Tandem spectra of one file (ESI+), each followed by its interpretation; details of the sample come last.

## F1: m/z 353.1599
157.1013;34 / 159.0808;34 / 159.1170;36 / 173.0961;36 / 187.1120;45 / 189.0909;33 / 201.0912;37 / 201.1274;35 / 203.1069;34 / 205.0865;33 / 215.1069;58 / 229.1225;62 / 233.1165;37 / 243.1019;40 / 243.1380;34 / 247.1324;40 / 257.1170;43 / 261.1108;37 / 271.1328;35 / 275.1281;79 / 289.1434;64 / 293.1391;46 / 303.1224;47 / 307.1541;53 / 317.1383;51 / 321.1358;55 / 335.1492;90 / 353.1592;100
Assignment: Ion C18H25O7+, likely [M+H]+ of C18H24O7; structure open. Estimated probability 0.94. Observed at 6.4 min.
Peak assignments: 353.1592 C18H25O7+ precursor; 335.1492 C18H23O6+ loss of H2O; 317.1383 C18H21O5+ loss of 2 H2O; 307.1541 C17H23O5+ loss of CH2O2; 303.1224 C17H19O5+ loss of CH6O2; 293.1391 C16H21O5+ loss of C2H4O2; 289.1434 C17H21O4+ loss of CH2O2 + H2O; 275.1281 C16H19O4+ loss of C2H6O3; 271.1328 C17H19O3+ loss of CH6O4; 257.1170 C16H17O3+ loss of C2H8O4; 247.1324 C15H19O3+ loss of C3H6O4; 243.1380 C16H19O2+ loss of C2H6O5; 243.1019 C15H15O3+ loss of C3H10O4; 233.1165 C14H17O3+ loss of C4H8O4; 229.1225 C15H17O2+ loss of C3H8O5; 215.1069 C14H15O2+ loss of C4H10O5; 205.0865 C12H13O3+ loss of C6H12O4; 203.1069 C13H15O2+ loss of C5H10O5; 201.1274 C14H17O+ loss of C4H8O6; 201.0912 C13H13O2+ loss of C5H12O5; 189.0909 C12H13O2+ loss of C6H12O5; 187.1120 C13H15O+ loss of C5H10O6; 173.0961 C12H13O+ loss of C6H12O6; 159.1170 C12H15+ loss of C6H10O7; 159.0808 C11H11O+ loss of C7H14O6; 157.1013 C12H13+ loss of C6H12O7

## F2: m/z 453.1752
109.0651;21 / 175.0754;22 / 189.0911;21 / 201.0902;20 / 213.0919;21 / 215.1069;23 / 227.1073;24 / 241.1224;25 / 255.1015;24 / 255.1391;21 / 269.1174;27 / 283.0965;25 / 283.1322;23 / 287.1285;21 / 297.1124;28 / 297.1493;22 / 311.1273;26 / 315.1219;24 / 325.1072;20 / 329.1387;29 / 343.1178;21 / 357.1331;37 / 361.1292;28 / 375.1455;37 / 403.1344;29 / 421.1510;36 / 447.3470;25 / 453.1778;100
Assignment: Ion C22H29O10+, likely [M+H]+ of C22H28O10; structure open. Estimated probability 0.82. Observed at 6.4 min.
Peak assignments: 453.1778 C22H29O10+ precursor; 421.1510 C21H25O9+ loss of CH4O; 375.1455 C20H23O7+ loss of C2H6O3; 361.1292 C19H21O7+ loss of C3H8O3; 357.1331 C20H21O6+ loss of C2H8O4; 343.1178 C19H19O6+ loss of C3H10O4; 329.1387 C19H21O5+ loss of C3H8O5; 325.1072 C19H17O5+ loss of C3H12O5; 315.1219 C18H19O5+ loss of C4H10O5; 311.1273 C19H19O4+ loss of C3H10O6; 297.1493 C19H21O3+ loss of C3H8O7; 287.1285 C17H19O4+ loss of C5H10O6; 283.1322 C18H19O3+ loss of C4H10O7; 269.1174 C17H17O3+ loss of C5H12O7; 255.1391 C17H19O2+ loss of C5H10O8; 255.1015 C16H15O3+ loss of C6H14O7; 241.1224 C16H17O2+; 227.1073 C15H15O2+; 215.1069 C14H15O2+; 213.0919 C14H13O2+; 189.0911 C12H13O2+; 175.0754 C11H11O2+; 109.0651 C7H9O+

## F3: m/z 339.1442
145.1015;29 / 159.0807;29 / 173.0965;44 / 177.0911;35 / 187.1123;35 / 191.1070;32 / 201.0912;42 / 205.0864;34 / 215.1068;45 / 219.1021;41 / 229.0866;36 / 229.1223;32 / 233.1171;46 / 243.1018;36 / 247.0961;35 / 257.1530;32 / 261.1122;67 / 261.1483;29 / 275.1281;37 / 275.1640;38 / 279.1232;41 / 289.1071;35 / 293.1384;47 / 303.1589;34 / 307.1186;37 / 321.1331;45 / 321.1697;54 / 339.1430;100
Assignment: Ion C17H23O7+, likely [M+H]+ of C17H22O7; structure open. Estimated probability 0.93. Observed at 6.4 min.
Peak assignments: 339.1430 C17H23O7+ precursor; 321.1331 C17H21O6+ loss of H2O; 307.1186 C16H19O6+ loss of CH4O; 293.1384 C16H21O5+ loss of CH2O2; 289.1071 C16H17O5+ loss of CH6O2; 279.1232 C15H19O5+ loss of C2H4O2; 275.1281 C16H19O4+ loss of CH2O2 + H2O; 261.1483 C16H21O3+ loss of CH2O4; 261.1122 C15H17O4+ loss of C2H6O3; 247.0961 C14H15O4+ loss of C3H8O3; 243.1018 C15H15O3+ loss of C2H8O4; 233.1171 C14H17O3+ loss of C3H6O4; 229.1223 C15H17O2+ loss of C2H6O5; 229.0866 C14H13O3+ loss of C3H10O4; 219.1021 C13H15O3+ loss of C4H8O4; 215.1068 C14H15O2+ loss of C3H8O5; 205.0864 C12H13O3+ loss of C5H10O4; 201.0912 C13H13O2+ loss of C4H10O5; 191.1070 C12H15O2+ loss of C5H8O5; 187.1123 C13H15O+ loss of C4H8O6; 177.0911 C11H13O2+ loss of C6H10O5; 173.0965 C12H13O+ loss of C5H10O6; 159.0807 C11H11O+ loss of C6H12O6; 145.1015 C11H13+ loss of C6H10O7

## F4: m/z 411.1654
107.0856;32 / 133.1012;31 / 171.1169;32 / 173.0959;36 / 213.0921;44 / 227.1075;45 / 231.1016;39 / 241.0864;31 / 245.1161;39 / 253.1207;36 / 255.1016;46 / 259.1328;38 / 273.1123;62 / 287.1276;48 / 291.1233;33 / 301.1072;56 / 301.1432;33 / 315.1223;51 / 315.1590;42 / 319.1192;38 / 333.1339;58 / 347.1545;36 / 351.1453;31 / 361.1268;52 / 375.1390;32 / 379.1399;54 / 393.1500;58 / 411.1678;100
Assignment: Ion C20H27O9+, likely [M+H]+ of C20H26O9; structure open. Estimated probability 0.93. Observed at 6.4 min.
Peak assignments: 411.1678 C20H27O9+ precursor; 379.1399 C19H23O8+ loss of CH4O; 351.1453 C18H23O7+ loss of C2H4O2; 333.1339 C18H21O6+ loss of C2H6O3; 315.1590 C19H23O4+ loss of CH4O5; 315.1223 C18H19O5+ loss of C2H8O4; 301.1432 C18H21O4+ loss of C2H6O5; 301.1072 C17H17O5+ loss of C3H10O4; 291.1233 C16H19O5+ loss of C4H8O4; 287.1276 C17H19O4+ loss of C3H8O5; 273.1123 C16H17O4+ loss of C4H10O5; 259.1328 C16H19O3+ loss of C4H8O6; 231.1016 C14H15O3+ loss of C6H12O6; 227.1075 C15H15O2+ loss of C5H12O7; 213.0921 C14H13O2+ loss of C6H14O7; 173.0959 C12H13O+; 171.1169 C13H15+; 133.1012 C10H13+; 107.0856 C8H11+

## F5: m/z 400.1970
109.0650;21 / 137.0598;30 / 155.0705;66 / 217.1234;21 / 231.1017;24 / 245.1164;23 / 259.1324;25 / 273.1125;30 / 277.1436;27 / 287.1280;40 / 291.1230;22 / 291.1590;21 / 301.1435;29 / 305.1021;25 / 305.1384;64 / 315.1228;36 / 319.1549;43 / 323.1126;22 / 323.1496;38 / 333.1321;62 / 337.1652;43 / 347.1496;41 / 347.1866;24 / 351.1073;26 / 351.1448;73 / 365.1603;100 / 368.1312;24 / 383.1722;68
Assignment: Ion C19H30NO8+, likely [M+NH4]+ of C19H26O8; structure open. Estimated probability 0.96. Observed at 6.5 min.
Peak assignments: 365.1603 C19H25O7+ loss of H2O + NH3; 351.1448 C18H23O7+ loss of CH7NO; 347.1496 C19H23O6+ loss of 2 H2O + NH3; 337.1652 C18H25O6+ loss of CH5NO2; 323.1496 C17H23O6+ loss of C2H7NO2; 323.1126 C16H19O7+ loss of C3H11NO; 319.1549 C18H23O5+ loss of CH7NO3; 315.1228 C18H19O5+ loss of CH11NO3; 305.1384 C17H21O5+ loss of C2H9NO3; 305.1021 C16H17O6+ loss of C3H13NO2; 301.1435 C18H21O4+ loss of CH9NO4; 291.1590 C17H23O4+ loss of C2H7NO4; 291.1230 C16H19O5+ loss of C3H11NO3; 287.1280 C17H19O4+ loss of C2H11NO4; 277.1436 C16H21O4+ loss of C3H9NO4; 273.1125 C16H17O4+ loss of C3H13NO4; 259.1324 C16H19O3+ loss of C3H11NO5; 217.1234 C14H17O2+ loss of C5H13NO6; 155.0705 C8H11O3+; 137.0598 C8H9O2+; 109.0650 C7H9O+

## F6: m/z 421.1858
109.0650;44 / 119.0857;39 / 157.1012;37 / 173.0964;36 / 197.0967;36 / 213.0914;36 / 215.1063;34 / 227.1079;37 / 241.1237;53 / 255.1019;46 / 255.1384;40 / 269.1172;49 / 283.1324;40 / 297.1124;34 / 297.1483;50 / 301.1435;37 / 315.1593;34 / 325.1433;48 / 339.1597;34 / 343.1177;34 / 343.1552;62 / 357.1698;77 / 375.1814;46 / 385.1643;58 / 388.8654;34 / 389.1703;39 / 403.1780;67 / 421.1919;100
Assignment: Ion C22H29O8+, likely [M+H]+ of C22H28O8; structure open. Estimated probability 0.92. Observed at 6.5 min.
Peak assignments: 385.1643 C22H25O6+ loss of 2 H2O; 375.1814 C21H27O6+ loss of CH2O2; 357.1698 C21H25O5+ loss of CH2O2 + H2O; 343.1552 C20H23O5+ loss of C2H6O3; 343.1177 C19H19O6+ loss of C3H10O2; 339.1597 C21H23O4+ loss of CH6O4; 325.1433 C20H21O4+ loss of C2H8O4; 315.1593 C19H23O4+ loss of C3H6O4; 301.1435 C18H21O4+ loss of C4H8O4; 297.1483 C19H21O3+ loss of C3H8O5; 283.1324 C18H19O3+ loss of C4H10O5; 269.1172 C17H17O3+ loss of C5H12O5; 255.1384 C17H19O2+ loss of C5H10O6; 255.1019 C16H15O3+ loss of C6H14O5; 215.1063 C14H15O2+; 213.0914 C14H13O2+; 197.0967 C14H13O+; 173.0964 C12H13O+; 157.1012 C12H13+; 119.0857 C9H11+; 109.0650 C7H9O+

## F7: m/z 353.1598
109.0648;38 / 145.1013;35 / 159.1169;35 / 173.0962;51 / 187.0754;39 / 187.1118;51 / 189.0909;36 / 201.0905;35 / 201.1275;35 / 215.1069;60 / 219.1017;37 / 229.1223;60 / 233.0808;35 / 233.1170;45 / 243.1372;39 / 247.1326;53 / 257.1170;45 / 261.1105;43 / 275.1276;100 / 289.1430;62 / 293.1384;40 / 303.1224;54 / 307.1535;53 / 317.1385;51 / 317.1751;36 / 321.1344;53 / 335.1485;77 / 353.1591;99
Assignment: Ion C18H25O7+, likely [M+H]+ of C18H24O7; structure open. Estimated probability 0.93. Observed at 6.5 min.
Peak assignments: 353.1591 C18H25O7+ precursor; 335.1485 C18H23O6+ loss of H2O; 321.1344 C17H21O6+ loss of CH4O; 317.1385 C18H21O5+ loss of 2 H2O; 307.1535 C17H23O5+ loss of CH2O2; 303.1224 C17H19O5+ loss of CH6O2; 293.1384 C16H21O5+ loss of C2H4O2; 289.1430 C17H21O4+ loss of CH2O2 + H2O; 275.1276 C16H19O4+ loss of C2H6O3; 257.1170 C16H17O3+ loss of C2H8O4; 247.1326 C15H19O3+ loss of C3H6O4; 233.1170 C14H17O3+ loss of C4H8O4; 233.0808 C13H13O4+ loss of C5H12O3; 229.1223 C15H17O2+ loss of C3H8O5; 219.1017 C13H15O3+ loss of C5H10O4; 215.1069 C14H15O2+ loss of C4H10O5; 201.1275 C14H17O+ loss of C4H8O6; 201.0905 C13H13O2+ loss of C5H12O5; 189.0909 C12H13O2+ loss of C6H12O5; 187.1118 C13H15O+ loss of C5H10O6; 187.0754 C12H11O2+ loss of C6H14O5; 173.0962 C12H13O+ loss of C6H12O6; 159.1169 C12H15+ loss of C6H10O7; 145.1013 C11H13+; 109.0648 C7H9O+

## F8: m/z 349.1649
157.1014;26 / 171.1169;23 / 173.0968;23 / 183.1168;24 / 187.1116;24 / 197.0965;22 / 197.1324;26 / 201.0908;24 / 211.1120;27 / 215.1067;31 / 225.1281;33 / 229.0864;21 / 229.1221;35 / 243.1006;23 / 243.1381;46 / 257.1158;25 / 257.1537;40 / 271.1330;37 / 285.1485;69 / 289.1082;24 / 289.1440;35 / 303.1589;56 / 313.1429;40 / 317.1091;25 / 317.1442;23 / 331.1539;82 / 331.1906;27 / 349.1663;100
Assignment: The ion is C19H25O6+. Estimated probability 1.00. Observed at 6.5 min.
Peak assignments: 349.1663 C19H25O6+ precursor; 331.1539 C19H23O5+ loss of H2O; 313.1429 C19H21O4+ loss of 2 H2O; 303.1589 C18H23O4+ loss of CH2O2; 289.1440 C17H21O4+ loss of C2H4O2; 289.1082 C16H17O5+ loss of C3H8O; 285.1485 C18H21O3+ loss of CH2O2 + H2O; 271.1330 C17H19O3+ loss of C2H6O3; 257.1537 C17H21O2+ loss of C2H4O4; 243.1381 C16H19O2+ loss of C3H6O4; 229.1221 C15H17O2+ loss of C4H8O4; 229.0864 C14H13O3+ loss of C5H12O3; 225.1281 C16H17O+ loss of C3H8O5; 215.1067 C14H15O2+ loss of C5H10O4; 211.1120 C15H15O+ loss of C4H10O5; 201.0908 C13H13O2+ loss of C6H12O4; 197.1324 C15H17+ loss of C4H8O6; 197.0965 C14H13O+ loss of C5H12O5; 187.1116 C13H15O+ loss of C6H10O5; 183.1168 C14H15+ loss of C5H10O6; 173.0968 C12H13O+ loss of C7H12O5; 171.1169 C13H15+ loss of C6H10O6; 157.1014 C12H13+ loss of C7H12O6

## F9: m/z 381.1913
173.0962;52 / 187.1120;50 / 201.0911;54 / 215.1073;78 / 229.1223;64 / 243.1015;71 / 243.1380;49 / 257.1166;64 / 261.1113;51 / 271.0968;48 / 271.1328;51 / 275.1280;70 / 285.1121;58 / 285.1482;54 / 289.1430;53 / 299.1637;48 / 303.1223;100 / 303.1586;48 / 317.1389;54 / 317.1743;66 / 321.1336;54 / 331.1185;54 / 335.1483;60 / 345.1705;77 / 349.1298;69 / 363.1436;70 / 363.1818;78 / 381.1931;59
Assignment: Ion C20H29O7+, likely [M+H]+ of C20H28O7; structure open. Estimated probability 0.94. Observed at 6.5 min.
Peak assignments: 381.1931 C20H29O7+ precursor; 363.1818 C20H27O6+ loss of H2O; 345.1705 C20H25O5+ loss of 2 H2O; 335.1483 C18H23O6+ loss of C2H6O; 321.1336 C17H21O6+ loss of C3H8O; 317.1743 C19H25O4+ loss of CH2O2 + H2O; 317.1389 C18H21O5+ loss of C2H8O2; 303.1586 C18H23O4+ loss of C2H6O3; 303.1223 C17H19O5+ loss of C3H10O2; 299.1637 C19H23O3+ loss of CH6O4; 289.1430 C17H21O4+ loss of C3H8O3; 285.1482 C18H21O3+ loss of C2H8O4; 285.1121 C17H17O4+ loss of C3H12O3; 275.1280 C16H19O4+ loss of C4H10O3; 271.1328 C17H19O3+ loss of C3H10O4; 243.1380 C16H19O2+ loss of C4H10O5; 229.1223 C15H17O2+ loss of C5H12O5; 215.1073 C14H15O2+ loss of C6H14O5; 201.0911 C13H13O2+ loss of C7H16O5; 187.1120 C13H15O+ loss of C7H14O6; 173.0962 C12H13O+

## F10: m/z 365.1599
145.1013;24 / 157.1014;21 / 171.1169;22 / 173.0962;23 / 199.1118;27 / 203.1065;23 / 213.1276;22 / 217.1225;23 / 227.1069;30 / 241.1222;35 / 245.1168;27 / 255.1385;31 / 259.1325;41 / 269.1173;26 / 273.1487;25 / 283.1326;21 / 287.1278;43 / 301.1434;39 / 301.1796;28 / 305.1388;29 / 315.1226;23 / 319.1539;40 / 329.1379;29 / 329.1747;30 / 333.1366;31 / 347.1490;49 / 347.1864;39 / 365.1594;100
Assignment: The ion is C19H25O7+. Estimated probability 1.00. Observed at 6.6 min.
Peak assignments: 365.1594 C19H25O7+ precursor; 347.1490 C19H23O6+ loss of H2O; 329.1379 C19H21O5+ loss of 2 H2O; 319.1539 C18H23O5+ loss of CH2O2; 315.1226 C18H19O5+ loss of CH6O2; 305.1388 C17H21O5+ loss of C2H4O2; 301.1434 C18H21O4+ loss of CH2O2 + H2O; 287.1278 C17H19O4+ loss of C2H6O3; 283.1326 C18H19O3+ loss of CH6O4; 273.1487 C17H21O3+ loss of C2H4O4; 269.1173 C17H17O3+ loss of C2H8O4; 259.1325 C16H19O3+ loss of C3H6O4; 255.1385 C17H19O2+ loss of C2H6O5; 245.1168 C15H17O3+ loss of C4H8O4; 241.1222 C16H17O2+ loss of C3H8O5; 227.1069 C15H15O2+ loss of C4H10O5; 217.1225 C14H17O2+ loss of C5H8O5; 213.1276 C15H17O+ loss of C4H8O6; 203.1065 C13H15O2+ loss of C6H10O5; 199.1118 C14H15O+ loss of C5H10O6; 173.0962 C12H13O+ loss of C7H12O6; 171.1169 C13H15+ loss of C6H10O7; 157.1014 C12H13+; 145.1013 C11H13+

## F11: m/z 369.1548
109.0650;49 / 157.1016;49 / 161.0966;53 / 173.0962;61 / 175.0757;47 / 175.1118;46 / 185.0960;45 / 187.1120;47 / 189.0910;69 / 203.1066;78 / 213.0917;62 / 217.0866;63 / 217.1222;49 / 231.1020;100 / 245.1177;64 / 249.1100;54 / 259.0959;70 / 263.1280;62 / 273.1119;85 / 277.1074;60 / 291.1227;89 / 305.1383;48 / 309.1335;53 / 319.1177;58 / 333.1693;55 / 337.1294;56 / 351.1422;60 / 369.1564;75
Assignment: Ion C18H25O8+, likely [M+H]+ of C18H24O8; structure open. Estimated probability 0.95. Observed at 6.6 min.
Peak assignments: 369.1564 C18H25O8+ precursor; 337.1294 C17H21O7+ loss of CH4O; 319.1177 C17H19O6+ loss of CH6O2; 309.1335 C16H21O6+ loss of C2H4O2; 305.1383 C17H21O5+ loss of CH2O2 + H2O; 291.1227 C16H19O5+ loss of C2H6O3; 277.1074 C15H17O5+ loss of C3H8O3; 273.1119 C16H17O4+ loss of C2H8O4; 263.1280 C15H19O4+ loss of C3H6O4; 259.0959 C15H15O4+ loss of C3H10O4; 245.1177 C15H17O3+ loss of C3H8O5; 231.1020 C14H15O3+ loss of C4H10O5; 217.1222 C14H17O2+ loss of C4H8O6; 217.0866 C13H13O3+ loss of C5H12O5; 203.1066 C13H15O2+ loss of C5H10O6; 189.0910 C12H13O2+ loss of C6H12O6; 187.1120 C13H15O+ loss of C5H10O7; 185.0960 C13H13O+ loss of C5H12O7; 175.1118 C12H15O+ loss of C6H10O7; 175.0757 C11H11O2+ loss of C7H14O6; 173.0962 C12H13O+ loss of C6H12O7; 161.0966 C11H13O+; 157.1016 C12H13+; 109.0650 C7H9O+

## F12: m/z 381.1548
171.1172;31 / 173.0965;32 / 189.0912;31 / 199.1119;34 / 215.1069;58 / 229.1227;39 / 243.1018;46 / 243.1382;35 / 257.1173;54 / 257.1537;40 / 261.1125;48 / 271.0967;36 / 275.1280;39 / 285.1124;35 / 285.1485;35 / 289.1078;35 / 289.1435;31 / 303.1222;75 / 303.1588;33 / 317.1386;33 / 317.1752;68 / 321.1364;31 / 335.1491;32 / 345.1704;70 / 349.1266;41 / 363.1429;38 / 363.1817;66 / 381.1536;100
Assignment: Ion C19H25O8+, likely [M+H]+ of C19H24O8; structure open. Estimated probability 0.91. Observed at 6.6 min.
Peak assignments: 381.1536 C19H25O8+ precursor; 363.1429 C19H23O7+ loss of H2O; 335.1491 C18H23O6+ loss of CH2O2; 317.1386 C18H21O5+ loss of CH2O2 + H2O; 303.1588 C18H23O4+ loss of CH2O4; 303.1222 C17H19O5+ loss of C2H6O3; 289.1435 C17H21O4+ loss of C2H4O4; 289.1078 C16H17O5+ loss of C3H8O3; 285.1485 C18H21O3+ loss of CH4O5; 285.1124 C17H17O4+ loss of C2H8O4; 275.1280 C16H19O4+ loss of C3H6O4; 271.0967 C16H15O4+ loss of C3H10O4; 261.1125 C15H17O4+ loss of C4H8O4; 257.1537 C17H21O2+ loss of C2H4O6; 257.1173 C16H17O3+ loss of C3H8O5; 243.1382 C16H19O2+ loss of C3H6O6; 243.1018 C15H15O3+ loss of C4H10O5; 229.1227 C15H17O2+ loss of C4H8O6; 215.1069 C14H15O2+ loss of C5H10O6; 199.1119 C14H15O+ loss of C5H10O7; 189.0912 C12H13O2+ loss of C7H12O6; 173.0965 C12H13O+; 171.1172 C13H15+

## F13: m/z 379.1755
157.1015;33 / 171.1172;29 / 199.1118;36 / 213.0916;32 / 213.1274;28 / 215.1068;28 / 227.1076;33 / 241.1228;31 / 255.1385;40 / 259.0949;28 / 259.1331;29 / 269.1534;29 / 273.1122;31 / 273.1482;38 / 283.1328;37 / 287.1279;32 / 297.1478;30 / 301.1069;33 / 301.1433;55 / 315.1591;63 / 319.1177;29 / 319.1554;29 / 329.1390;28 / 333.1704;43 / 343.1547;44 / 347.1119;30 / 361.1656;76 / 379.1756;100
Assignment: The ion is C20H27O7+. Estimated probability 1.00. Observed at 6.6 min.
Peak assignments: 379.1756 C20H27O7+ precursor; 361.1656 C20H25O6+ loss of H2O; 343.1547 C20H23O5+ loss of 2 H2O; 333.1704 C19H25O5+ loss of CH2O2; 329.1390 C19H21O5+ loss of CH6O2; 319.1554 C18H23O5+ loss of C2H4O2; 319.1177 C17H19O6+ loss of C3H8O; 315.1591 C19H23O4+ loss of CH2O2 + H2O; 301.1433 C18H21O4+ loss of C2H6O3; 301.1069 C17H17O5+ loss of C3H10O2; 297.1478 C19H21O3+ loss of CH6O4; 287.1279 C17H19O4+ loss of C3H8O3; 283.1328 C18H19O3+ loss of C2H8O4; 273.1482 C17H21O3+ loss of C3H6O4; 273.1122 C16H17O4+ loss of C4H10O3; 269.1534 C18H21O2+ loss of C2H6O5; 259.1331 C16H19O3+ loss of C4H8O4; 255.1385 C17H19O2+ loss of C3H8O5; 241.1228 C16H17O2+ loss of C4H10O5; 227.1076 C15H15O2+ loss of C5H12O5; 215.1068 C14H15O2+ loss of C6H12O5; 213.1274 C15H17O+ loss of C5H10O6; 213.0916 C14H13O2+ loss of C6H14O5; 199.1118 C14H15O+ loss of C6H12O6; 171.1172 C13H15+; 157.1015 C12H13+

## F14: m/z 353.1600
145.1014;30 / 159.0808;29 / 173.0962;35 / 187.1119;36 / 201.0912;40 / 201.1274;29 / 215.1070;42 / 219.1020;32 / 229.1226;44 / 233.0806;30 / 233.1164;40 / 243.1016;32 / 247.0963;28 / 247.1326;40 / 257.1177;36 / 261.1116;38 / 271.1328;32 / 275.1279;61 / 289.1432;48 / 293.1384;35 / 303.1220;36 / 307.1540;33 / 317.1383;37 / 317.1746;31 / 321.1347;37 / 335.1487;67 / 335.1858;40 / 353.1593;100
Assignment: The ion is C18H25O7+. Estimated probability 1.00. Observed at 6.6 min.
Peak assignments: 353.1593 C18H25O7+ precursor; 335.1487 C18H23O6+ loss of H2O; 321.1347 C17H21O6+ loss of CH4O; 317.1383 C18H21O5+ loss of 2 H2O; 307.1540 C17H23O5+ loss of CH2O2; 303.1220 C17H19O5+ loss of CH6O2; 293.1384 C16H21O5+ loss of C2H4O2; 289.1432 C17H21O4+ loss of CH2O2 + H2O; 275.1279 C16H19O4+ loss of C2H6O3; 271.1328 C17H19O3+ loss of CH6O4; 261.1116 C15H17O4+ loss of C3H8O3; 257.1177 C16H17O3+ loss of C2H8O4; 247.1326 C15H19O3+ loss of C3H6O4; 247.0963 C14H15O4+ loss of C4H10O3; 243.1016 C15H15O3+ loss of C3H10O4; 233.0806 C13H13O4+ loss of C5H12O3; 229.1226 C15H17O2+ loss of C3H8O5; 219.1020 C13H15O3+ loss of C5H10O4; 215.1070 C14H15O2+ loss of C4H10O5; 201.1274 C14H17O+ loss of C4H8O6; 201.0912 C13H13O2+ loss of C5H12O5; 187.1119 C13H15O+ loss of C5H10O6; 173.0962 C12H13O+ loss of C6H12O6; 159.0808 C11H11O+ loss of C7H14O6; 145.1014 C11H13+

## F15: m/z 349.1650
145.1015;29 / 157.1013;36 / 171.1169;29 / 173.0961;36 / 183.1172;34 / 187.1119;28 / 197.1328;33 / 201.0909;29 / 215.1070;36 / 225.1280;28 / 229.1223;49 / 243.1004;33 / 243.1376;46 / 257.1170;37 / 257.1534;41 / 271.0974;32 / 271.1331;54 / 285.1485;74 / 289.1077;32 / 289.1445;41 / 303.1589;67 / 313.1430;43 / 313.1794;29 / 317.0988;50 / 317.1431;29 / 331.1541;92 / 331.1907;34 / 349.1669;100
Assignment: The ion is C19H25O6+. Estimated probability 1.00. Observed at 6.6 min.
Peak assignments: 349.1669 C19H25O6+ precursor; 331.1541 C19H23O5+ loss of H2O; 313.1430 C19H21O4+ loss of 2 H2O; 303.1589 C18H23O4+ loss of CH2O2; 289.1445 C17H21O4+ loss of C2H4O2; 289.1077 C16H17O5+ loss of C3H8O; 285.1485 C18H21O3+ loss of CH2O2 + H2O; 271.1331 C17H19O3+ loss of C2H6O3; 271.0974 C16H15O4+ loss of C3H10O2; 257.1534 C17H21O2+ loss of C2H4O4; 257.1170 C16H17O3+ loss of C3H8O3; 243.1376 C16H19O2+ loss of C3H6O4; 229.1223 C15H17O2+ loss of C4H8O4; 225.1280 C16H17O+ loss of C3H8O5; 215.1070 C14H15O2+ loss of C5H10O4; 201.0909 C13H13O2+ loss of C6H12O4; 197.1328 C15H17+ loss of C4H8O6; 187.1119 C13H15O+ loss of C6H10O5; 183.1172 C14H15+ loss of C5H10O6; 173.0961 C12H13O+ loss of C7H12O5; 171.1169 C13H15+ loss of C6H10O6; 157.1013 C12H13+ loss of C7H12O6; 145.1015 C11H13+

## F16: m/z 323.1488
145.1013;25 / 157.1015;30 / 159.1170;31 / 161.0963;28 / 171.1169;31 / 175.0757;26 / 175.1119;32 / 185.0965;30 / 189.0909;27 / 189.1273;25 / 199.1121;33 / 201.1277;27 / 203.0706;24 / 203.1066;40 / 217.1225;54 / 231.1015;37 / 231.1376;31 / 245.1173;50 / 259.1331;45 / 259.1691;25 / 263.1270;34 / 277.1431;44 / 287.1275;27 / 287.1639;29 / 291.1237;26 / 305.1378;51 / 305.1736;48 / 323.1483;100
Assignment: The ion is C17H23O6+. Estimated probability 1.00. Observed at 6.6 min.
Peak assignments: 323.1483 C17H23O6+ precursor; 305.1378 C17H21O5+ loss of H2O; 291.1237 C16H19O5+ loss of CH4O; 287.1275 C17H19O4+ loss of 2 H2O; 277.1431 C16H21O4+ loss of CH2O2; 259.1331 C16H19O3+ loss of CH2O2 + H2O; 245.1173 C15H17O3+ loss of C2H6O3; 231.1376 C15H19O2+ loss of C2H4O4; 231.1015 C14H15O3+ loss of C3H8O3; 217.1225 C14H17O2+ loss of C3H6O4; 203.1066 C13H15O2+ loss of C4H8O4; 203.0706 C12H11O3+ loss of C5H12O3; 201.1277 C14H17O+ loss of C3H6O5; 199.1121 C14H15O+ loss of C3H8O5; 189.1273 C13H17O+ loss of C4H6O5; 189.0909 C12H13O2+ loss of C5H10O4; 185.0965 C13H13O+ loss of C4H10O5; 175.1119 C12H15O+ loss of C5H8O5; 175.0757 C11H11O2+ loss of C6H12O4; 171.1169 C13H15+ loss of C4H8O6; 161.0963 C11H13O+ loss of C6H10O5; 159.1170 C12H15+ loss of C5H8O6; 157.1015 C12H13+ loss of C5H10O6; 145.1013 C11H13+ loss of C6H10O6

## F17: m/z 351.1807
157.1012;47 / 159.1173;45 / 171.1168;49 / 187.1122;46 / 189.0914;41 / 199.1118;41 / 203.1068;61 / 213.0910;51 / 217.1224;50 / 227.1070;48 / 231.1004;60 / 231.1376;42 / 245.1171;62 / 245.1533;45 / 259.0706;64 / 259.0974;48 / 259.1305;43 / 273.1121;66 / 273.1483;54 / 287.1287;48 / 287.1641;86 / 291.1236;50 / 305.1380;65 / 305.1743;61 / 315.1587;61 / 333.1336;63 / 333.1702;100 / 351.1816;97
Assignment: Ion C19H27O6+, likely [M+H]+ of C19H26O6; structure open. Estimated probability 0.84. Observed at 6.6 min.
Peak assignments: 351.1816 C19H27O6+ precursor; 333.1702 C19H25O5+ loss of H2O; 315.1587 C19H23O4+ loss of 2 H2O; 305.1743 C18H25O4+ loss of CH2O2; 305.1380 C17H21O5+ loss of C2H6O; 291.1236 C16H19O5+ loss of C3H8O; 287.1641 C18H23O3+ loss of CH2O2 + H2O; 287.1287 C17H19O4+ loss of C2H8O2; 273.1483 C17H21O3+ loss of C2H6O3; 273.1121 C16H17O4+ loss of C3H10O2; 245.1533 C16H21O2+ loss of C3H6O4; 245.1171 C15H17O3+ loss of C4H10O3; 231.1376 C15H19O2+ loss of C4H8O4; 217.1224 C14H17O2+ loss of C5H10O4; 203.1068 C13H15O2+ loss of C6H12O4; 199.1118 C14H15O+ loss of C5H12O5; 189.0914 C12H13O2+ loss of C7H14O4; 187.1122 C13H15O+ loss of C6H12O5; 171.1168 C13H15+ loss of C6H12O6; 159.1173 C12H15+ loss of C7H12O6; 157.1012 C12H13+ loss of C7H14O6

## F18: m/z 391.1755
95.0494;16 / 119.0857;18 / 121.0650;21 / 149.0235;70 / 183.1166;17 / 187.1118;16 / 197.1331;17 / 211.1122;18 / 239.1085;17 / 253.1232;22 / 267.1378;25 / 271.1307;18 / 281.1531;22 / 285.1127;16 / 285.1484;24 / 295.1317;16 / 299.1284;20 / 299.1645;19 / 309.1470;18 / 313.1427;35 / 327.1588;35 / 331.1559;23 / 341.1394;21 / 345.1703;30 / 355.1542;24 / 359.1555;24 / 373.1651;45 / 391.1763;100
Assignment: The ion is C21H27O7+. Estimated probability 1.00. Observed at 6.7 min.
Peak assignments: 391.1763 C21H27O7+ precursor; 373.1651 C21H25O6+ loss of H2O; 355.1542 C21H23O5+ loss of 2 H2O; 345.1703 C20H25O5+ loss of CH2O2; 341.1394 C20H21O5+ loss of CH6O2; 327.1588 C20H23O4+ loss of CH2O2 + H2O; 313.1427 C19H21O4+ loss of C2H6O3; 299.1645 C19H23O3+ loss of C2H4O4; 299.1284 C18H19O4+ loss of C3H8O3; 285.1484 C18H21O3+ loss of C3H6O4; 285.1127 C17H17O4+ loss of C4H10O3; 281.1531 C19H21O2+ loss of C2H6O5; 267.1378 C18H19O2+ loss of C3H8O5; 253.1232 C17H17O2+ loss of C4H10O5; 211.1122 C15H15O+ loss of C6H12O6; 197.1331 C15H17+ loss of C6H10O7; 187.1118 C13H15O+; 183.1166 C14H15+; 149.0235 C8H5O3+; 121.0650 C8H9O+; 119.0857 C9H11+; 95.0494 C6H7O+

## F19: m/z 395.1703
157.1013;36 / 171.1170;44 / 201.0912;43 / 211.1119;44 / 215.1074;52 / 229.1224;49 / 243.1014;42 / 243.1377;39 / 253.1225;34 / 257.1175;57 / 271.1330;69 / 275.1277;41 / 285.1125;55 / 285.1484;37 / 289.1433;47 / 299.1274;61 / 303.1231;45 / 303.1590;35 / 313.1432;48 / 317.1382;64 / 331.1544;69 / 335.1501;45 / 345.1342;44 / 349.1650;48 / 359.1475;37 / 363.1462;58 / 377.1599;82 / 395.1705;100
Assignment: The ion is C20H27O8+. Estimated probability 1.00. Observed at 6.7 min.
Peak assignments: 395.1705 C20H27O8+ precursor; 377.1599 C20H25O7+ loss of H2O; 349.1650 C19H25O6+ loss of CH2O2; 345.1342 C19H21O6+ loss of CH6O2; 335.1501 C18H23O6+ loss of C2H4O2; 331.1544 C19H23O5+ loss of CH2O2 + H2O; 317.1382 C18H21O5+ loss of C2H6O3; 313.1432 C19H21O4+ loss of CH6O4; 303.1590 C18H23O4+ loss of C2H4O4; 303.1231 C17H19O5+ loss of C3H8O3; 299.1274 C18H19O4+ loss of C2H8O4; 289.1433 C17H21O4+ loss of C3H6O4; 285.1484 C18H21O3+ loss of C2H6O5; 285.1125 C17H17O4+ loss of C3H10O4; 275.1277 C16H19O4+ loss of C4H8O4; 271.1330 C17H19O3+ loss of C3H8O5; 257.1175 C16H17O3+ loss of C4H10O5; 253.1225 C17H17O2+ loss of C3H10O6; 243.1377 C16H19O2+ loss of C4H8O6; 243.1014 C15H15O3+ loss of C5H12O5; 229.1224 C15H17O2+ loss of C5H10O6; 215.1074 C14H15O2+ loss of C6H12O6; 211.1119 C15H15O+ loss of C5H12O7; 201.0912 C13H13O2+ loss of C7H14O6; 171.1170 C13H15+; 157.1013 C12H13+

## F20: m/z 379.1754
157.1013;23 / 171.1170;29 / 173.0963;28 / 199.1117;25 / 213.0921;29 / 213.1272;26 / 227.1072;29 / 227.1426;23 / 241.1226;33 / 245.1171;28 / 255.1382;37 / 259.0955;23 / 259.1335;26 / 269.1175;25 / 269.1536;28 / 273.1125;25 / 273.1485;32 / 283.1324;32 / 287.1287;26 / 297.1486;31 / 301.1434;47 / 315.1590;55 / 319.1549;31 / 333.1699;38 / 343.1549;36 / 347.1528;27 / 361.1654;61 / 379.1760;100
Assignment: Ion C20H27O7+, likely [M+H]+ of C20H26O7; structure open. Estimated probability 0.96. Observed at 6.7 min.
Peak assignments: 379.1760 C20H27O7+ precursor; 361.1654 C20H25O6+ loss of H2O; 343.1549 C20H23O5+ loss of 2 H2O; 333.1699 C19H25O5+ loss of CH2O2; 319.1549 C18H23O5+ loss of C2H4O2; 315.1590 C19H23O4+ loss of CH2O2 + H2O; 301.1434 C18H21O4+ loss of C2H6O3; 297.1486 C19H21O3+ loss of CH6O4; 287.1287 C17H19O4+ loss of C3H8O3; 283.1324 C18H19O3+ loss of C2H8O4; 273.1485 C17H21O3+ loss of C3H6O4; 273.1125 C16H17O4+ loss of C4H10O3; 269.1536 C18H21O2+ loss of C2H6O5; 269.1175 C17H17O3+ loss of C3H10O4; 259.1335 C16H19O3+ loss of C4H8O4; 255.1382 C17H19O2+ loss of C3H8O5; 245.1171 C15H17O3+ loss of C5H10O4; 241.1226 C16H17O2+ loss of C4H10O5; 227.1426 C16H19O+ loss of C4H8O6; 227.1072 C15H15O2+ loss of C5H12O5; 213.1272 C15H17O+ loss of C5H10O6; 213.0921 C14H13O2+ loss of C6H14O5; 199.1117 C14H15O+ loss of C6H12O6; 173.0963 C12H13O+; 171.1170 C13H15+; 157.1013 C12H13+

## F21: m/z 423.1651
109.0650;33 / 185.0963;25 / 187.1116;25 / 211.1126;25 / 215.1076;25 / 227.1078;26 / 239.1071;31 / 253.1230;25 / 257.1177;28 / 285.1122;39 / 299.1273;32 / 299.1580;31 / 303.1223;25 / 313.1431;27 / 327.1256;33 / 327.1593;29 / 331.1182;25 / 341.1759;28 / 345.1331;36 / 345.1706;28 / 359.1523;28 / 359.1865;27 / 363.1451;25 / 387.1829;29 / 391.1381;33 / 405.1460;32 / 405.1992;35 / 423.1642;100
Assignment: The ion is C21H27O9+. Estimated probability 0.93. Observed at 6.7 min.
Peak assignments: 423.1642 C21H27O9+ precursor; 391.1381 C20H23O8+ loss of CH4O; 363.1451 C19H23O7+ loss of C2H4O2; 345.1706 C20H25O5+ loss of CH2O4; 345.1331 C19H21O6+ loss of C2H6O3; 331.1182 C18H19O6+ loss of C3H8O3; 327.1593 C20H23O4+ loss of CH4O5; 313.1431 C19H21O4+ loss of C2H6O5; 303.1223 C17H19O5+ loss of C4H8O4; 299.1273 C18H19O4+ loss of C3H8O5; 285.1122 C17H17O4+ loss of C4H10O5; 257.1177 C16H17O3+ loss of C5H10O6; 253.1230 C17H17O2+ loss of C4H10O7; 239.1071 C16H15O2+ loss of C5H12O7; 227.1078 C15H15O2+ loss of C6H12O7; 215.1076 C14H15O2+; 211.1126 C15H15O+; 187.1116 C13H15O+; 185.0963 C13H13O+; 109.0650 C7H9O+

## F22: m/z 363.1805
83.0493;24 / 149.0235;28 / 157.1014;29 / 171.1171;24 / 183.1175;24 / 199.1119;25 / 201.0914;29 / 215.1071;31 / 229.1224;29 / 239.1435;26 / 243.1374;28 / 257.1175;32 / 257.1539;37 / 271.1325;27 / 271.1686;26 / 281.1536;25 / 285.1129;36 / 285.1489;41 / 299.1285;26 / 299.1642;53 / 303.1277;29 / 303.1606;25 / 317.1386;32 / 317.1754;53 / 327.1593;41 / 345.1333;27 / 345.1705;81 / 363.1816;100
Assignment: Ion C20H27O6+, likely [M+H]+ of C20H26O6; structure open. Estimated probability 0.87. Observed at 6.7 min.
Peak assignments: 363.1816 C20H27O6+ precursor; 345.1705 C20H25O5+ loss of H2O; 327.1593 C20H23O4+ loss of 2 H2O; 317.1754 C19H25O4+ loss of CH2O2; 317.1386 C18H21O5+ loss of C2H6O; 299.1642 C19H23O3+ loss of CH2O2 + H2O; 299.1285 C18H19O4+ loss of C2H8O2; 285.1489 C18H21O3+ loss of C2H6O3; 285.1129 C17H17O4+ loss of C3H10O2; 281.1536 C19H21O2+ loss of CH6O4; 271.1686 C18H23O2+ loss of C2H4O4; 271.1325 C17H19O3+ loss of C3H8O3; 257.1539 C17H21O2+ loss of C3H6O4; 257.1175 C16H17O3+ loss of C4H10O3; 243.1374 C16H19O2+ loss of C4H8O4; 239.1435 C17H19O+ loss of C3H8O5; 229.1224 C15H17O2+ loss of C5H10O4; 215.1071 C14H15O2+ loss of C6H12O4; 201.0914 C13H13O2+ loss of C7H14O4; 199.1119 C14H15O+ loss of C6H12O5; 183.1175 C14H15+ loss of C6H12O6; 171.1171 C13H15+ loss of C7H12O6; 157.1014 C12H13+; 149.0235 C8H5O3+; 83.0493 C5H7O+

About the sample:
Source given for the study: environmental samples
MS platform: Q-Exactive
Preparation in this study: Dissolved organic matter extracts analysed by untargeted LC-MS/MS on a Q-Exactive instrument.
Run details: material: seawater dissolved organic matter extract; method: Q-Exactive LC-MS/MS
Data set: DOM Scripps Pier - 02162016
Keywords: dissolved organic matter, metabolomics, non-targted LC-MS/MS
MassIVE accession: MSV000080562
